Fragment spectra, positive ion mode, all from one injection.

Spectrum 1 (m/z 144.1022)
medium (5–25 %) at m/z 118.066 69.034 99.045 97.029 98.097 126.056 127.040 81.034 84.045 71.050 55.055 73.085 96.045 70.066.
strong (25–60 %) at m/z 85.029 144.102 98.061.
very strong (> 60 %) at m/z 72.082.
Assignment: Ion formula C7H14NO2+; adduct and structure open. (p = 0.95). Retention time: 365 s.
Fragment ions: 55.055 = C4H7+ (loss of C3H7NO2) | 69.034 = C4H5O+ (loss of C3H9NO) | 70.066 = C4H8N+ (loss of C3H6O2) | 71.050 = C4H7O+ (loss of C3H7NO) | 72.082 = C4H10N+ (loss of C3H4O2) | 81.034 = C5H5O+ (loss of C2H9NO) | 84.045 = C4H6NO+ (loss of C3H8O) | 85.029 = C4H5O2+ (loss of C3H9N) | 96.045 = C5H6NO+ (loss of C2H8O) | 98.061 = C5H8NO+ (loss of C2H6O) | 98.097 = C6H12N+ (loss of CH2O2) | 99.045 = C5H7O2+ (loss of C2H7N) | 144.102 = C7H14NO2+ precursor

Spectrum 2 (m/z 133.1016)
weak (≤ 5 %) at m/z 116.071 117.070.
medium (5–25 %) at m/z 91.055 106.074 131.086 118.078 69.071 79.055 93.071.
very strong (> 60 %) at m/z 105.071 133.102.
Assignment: Ion formula C10H13+; adduct and structure open. (p = 1.00). Retention time: 365 s.
Fragment ions: 69.071 = C5H9+ (loss of C5H4) | 79.055 = C6H7+ (loss of C4H6) | 91.055 = C7H7+ (loss of C3H6) | 93.071 = C7H9+ (loss of C3H4) | 105.071 = C8H9+ (loss of C2H4) | 117.070 = C9H9+ (loss of CH4) | 133.102 = C10H13+ precursor

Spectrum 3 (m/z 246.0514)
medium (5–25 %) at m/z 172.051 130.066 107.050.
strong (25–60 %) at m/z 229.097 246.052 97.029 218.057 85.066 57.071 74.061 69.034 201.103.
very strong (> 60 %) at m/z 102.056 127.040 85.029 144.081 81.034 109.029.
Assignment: Formula only (level 4): C11H7N3O4, [M+H]+. Retention time: 366 s.
Fragment ions: 81.034 = C5H5O+ | 97.029 = C5H5O2+ | 109.029 = C6H5O2+ | 130.066 = C9H8N+ | 172.051 = C9H6N3O+ (loss of C2H2O3) | 218.057 = C10H8N3O3+ (loss of CO) | 246.052 = C11H8N3O4+ precursor

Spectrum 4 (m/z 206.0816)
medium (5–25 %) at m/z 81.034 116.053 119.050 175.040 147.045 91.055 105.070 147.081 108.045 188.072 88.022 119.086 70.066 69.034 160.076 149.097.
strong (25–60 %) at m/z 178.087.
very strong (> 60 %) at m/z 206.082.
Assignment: Ion formula C11H12NO3+; adduct and structure open. (p = 0.98). Retention time: 366 s.
Fragment ions: 69.034 = C4H5O+ | 70.066 = C4H8N+ | 81.034 = C5H5O+ | 91.055 = C7H7+ | 105.070 = C8H9+ | 108.045 = C6H6NO+ (loss of C5H6O2) | 119.050 = C8H7O+ (loss of C3H5NO2) | 119.086 = C9H11+ (loss of C2HNO3) | 147.045 = C9H7O2+ (loss of C2H5NO) | 147.081 = C10H11O+ (loss of CHNO2) | 160.076 = C10H10NO+ (loss of CH2O2) | 175.040 = C10H7O3+ (loss of CH5N) | 178.087 = C10H12NO2+ (loss of CO) | 188.072 = C11H10NO2+ (loss of H2O) | 206.082 = C11H12NO3+ precursor

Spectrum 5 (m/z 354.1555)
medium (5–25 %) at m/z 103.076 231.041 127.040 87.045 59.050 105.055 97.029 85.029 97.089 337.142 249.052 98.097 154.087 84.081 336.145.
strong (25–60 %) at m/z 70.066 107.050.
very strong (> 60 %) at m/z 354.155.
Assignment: Ion formula probably C17H24NO7+. (p = 0.61). Retention time: 367 s.
Fragment ions: 59.050 = C3H7O+ | 70.066 = C4H8N+ | 84.081 = C5H10N+ | 85.029 = C4H5O2+ | 87.045 = C4H7O2+ | 97.029 = C5H5O2+ | 98.097 = C6H12N+ | 103.076 = C5H11O2+ | 105.055 = C4H9O3+ | 107.050 = C7H7O+ | 127.040 = C6H7O3+ | 154.087 = C8H12NO2+ | 336.145 = C17H22NO6+ (loss of H2O) | 354.155 = C17H24NO7+ precursor

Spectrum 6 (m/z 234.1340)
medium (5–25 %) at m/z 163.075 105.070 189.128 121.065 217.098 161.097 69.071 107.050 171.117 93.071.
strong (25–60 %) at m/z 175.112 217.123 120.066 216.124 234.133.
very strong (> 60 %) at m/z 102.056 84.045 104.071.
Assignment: Likely formula C10H19NO5 ([M+H]+, ion C10H20NO5+). Likely class: Carboxylic acids and derivatives. (p = 0.94). Retention time: 368 s.
Fragment ions: 69.071 = C5H9+ | 84.045 = C4H6NO+ | 93.071 = C7H9+ | 102.056 = C4H8NO2+ | 104.071 = C4H10NO2+ | 105.070 = C8H9+ | 107.050 = C7H7O+ | 120.066 = C4H10NO3+ | 121.065 = C8H9O+ | 163.075 = C10H11O2+ (loss of H9NO3) | 216.124 = C10H18NO4+ (loss of H2O) | 234.133 = C10H20NO5+ precursor

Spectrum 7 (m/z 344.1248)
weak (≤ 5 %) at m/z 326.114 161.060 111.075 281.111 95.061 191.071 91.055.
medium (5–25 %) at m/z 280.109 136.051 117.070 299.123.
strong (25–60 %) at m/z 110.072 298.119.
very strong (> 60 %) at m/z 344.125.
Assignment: Likely formula C17H17N3O5 ([M+H]+, ion C17H18N3O5+). Likely class: Carboxylic acids and derivatives. (p = 0.81). Retention time: 368 s.
Fragment ions: 91.055 = C7H7+ | 95.061 = C5H7N2+ | 110.072 = C5H8N3+ | 117.070 = C9H9+ | 136.051 = C6H6N3O+ | 161.060 = C10H9O2+ | 191.071 = C11H11O3+ | 280.109 = C16H14N3O2+ (loss of CH2O2 + H2O) | 298.119 = C16H16N3O3+ (loss of CH2O2) | 344.125 = C17H18N3O5+ precursor

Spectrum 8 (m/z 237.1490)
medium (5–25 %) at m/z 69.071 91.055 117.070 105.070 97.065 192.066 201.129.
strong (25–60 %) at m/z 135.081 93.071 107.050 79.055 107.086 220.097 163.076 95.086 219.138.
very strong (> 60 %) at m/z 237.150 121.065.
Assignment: Ion formula C14H21O3+; adduct and structure open. (p = 1.00). Retention time: 368 s.
Fragment ions: 69.071 = C5H9+ | 79.055 = C6H7+ | 91.055 = C7H7+ | 93.071 = C7H9+ | 95.086 = C7H11+ | 97.065 = C6H9O+ | 105.070 = C8H9+ | 107.050 = C7H7O+ | 107.086 = C8H11+ | 117.070 = C9H9+ | 121.065 = C8H9O+ | 135.081 = C9H11O+ | 163.076 = C10H11O2+ (loss of C4H10O) | 201.129 = C14H17O+ (loss of 2 H2O) | 219.138 = C14H19O2+ (loss of H2O) | 237.150 = C14H21O3+ precursor

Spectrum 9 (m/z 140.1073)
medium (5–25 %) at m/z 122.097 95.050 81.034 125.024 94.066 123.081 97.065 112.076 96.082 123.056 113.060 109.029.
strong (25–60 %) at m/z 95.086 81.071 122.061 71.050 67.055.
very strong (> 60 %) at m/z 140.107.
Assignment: Ion formula C8H14NO+; adduct and structure open. (p = 0.94). Retention time: 369 s.
Fragment ions: 67.055 = C5H7+ (loss of C3H7NO) | 71.050 = C4H7O+ (loss of C4H7N) | 81.034 = C5H5O+ (loss of C3H9N) | 81.071 = C6H9+ (loss of C2H5NO) | 94.066 = C6H8N+ (loss of C2H6O) | 95.050 = C6H7O+ (loss of C2H7N) | 95.086 = C7H11+ (loss of CH3NO) | 96.082 = C6H10N+ (loss of C2H4O) | 97.065 = C6H9O+ (loss of C2H5N) | 112.076 = C6H10NO+ (loss of C2H4) | 122.097 = C8H12N+ (loss of H2O) | 123.081 = C8H11O+ (loss of NH3) | 140.107 = C8H14NO+ precursor

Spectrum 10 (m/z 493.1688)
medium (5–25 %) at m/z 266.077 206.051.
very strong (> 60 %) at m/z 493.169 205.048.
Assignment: Likely formula C22H30O11 ([M+Na]+, ion C22H30NaO11+). (p = 0.94). Retention time: 370 s.
Candidates for C22H30O11 [M+Na]+, with the chance of each: COc1cc(C(O)C(CO)Oc2c(OC)cc(C(O)C(O)CO)cc2OC)cc(OC)c1O (in silico) 0.18 | not listed 0.82
Fragment ions: 205.048 = C9H10NaO4+ | 266.077 = C11H15NaO6+• | 493.169 = C22H30NaO11+ precursor

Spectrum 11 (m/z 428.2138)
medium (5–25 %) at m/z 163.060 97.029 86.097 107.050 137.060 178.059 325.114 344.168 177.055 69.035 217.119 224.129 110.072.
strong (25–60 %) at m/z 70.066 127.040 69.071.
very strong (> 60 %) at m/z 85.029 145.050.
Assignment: Ion formula C17H34NO11+; adduct and structure open. (p = 1.00). Retention time: 370 s.
Fragment ions: 69.035 = C4H5O+ | 69.071 = C5H9+ | 85.029 = C4H5O2+ | 97.029 = C5H5O2+ | 107.050 = C7H7O+ | 127.040 = C6H7O3+ | 137.060 = C8H9O2+ | 145.050 = C6H9O4+ | 163.060 = C6H11O5+ | 177.055 = C10H9O3+ | 224.129 = C12H18NO3+ | 325.114 = C12H21O10+

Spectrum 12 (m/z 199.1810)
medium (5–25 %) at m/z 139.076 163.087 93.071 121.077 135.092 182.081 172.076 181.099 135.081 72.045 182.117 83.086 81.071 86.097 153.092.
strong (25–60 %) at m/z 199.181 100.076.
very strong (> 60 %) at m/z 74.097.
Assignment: Likely formula C11H22N2O ([M+H]+, ion C11H23N2O+). (p = 0.91). Retention time: 370 s.
Candidates for C11H22N2O [M+H]+, with the chance of each: 3-cyclohexyl-1,1-diethylurea, CCN(CC)C(=O)NC1CCCCC1 0.16 | 3-(cyclopentylmethyl)-1,1-diethylurea, CCN(CC)C(=O)NCC1CCCC1 0.05 | not listed 0.79
Fragment ions: 72.045 = C3H6NO+ | 74.097 = C4H12N+ | 81.071 = C6H9+ | 83.086 = C6H11+ | 86.097 = C5H12N+ | 93.071 = C7H9+ | 100.076 = C5H10NO+ (loss of C6H13N) | 199.181 = C11H23N2O+ precursor

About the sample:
Sample origin: Cyrtopodium glutiniferum
Mass spectrometer: Q Exactive Plus
Preparation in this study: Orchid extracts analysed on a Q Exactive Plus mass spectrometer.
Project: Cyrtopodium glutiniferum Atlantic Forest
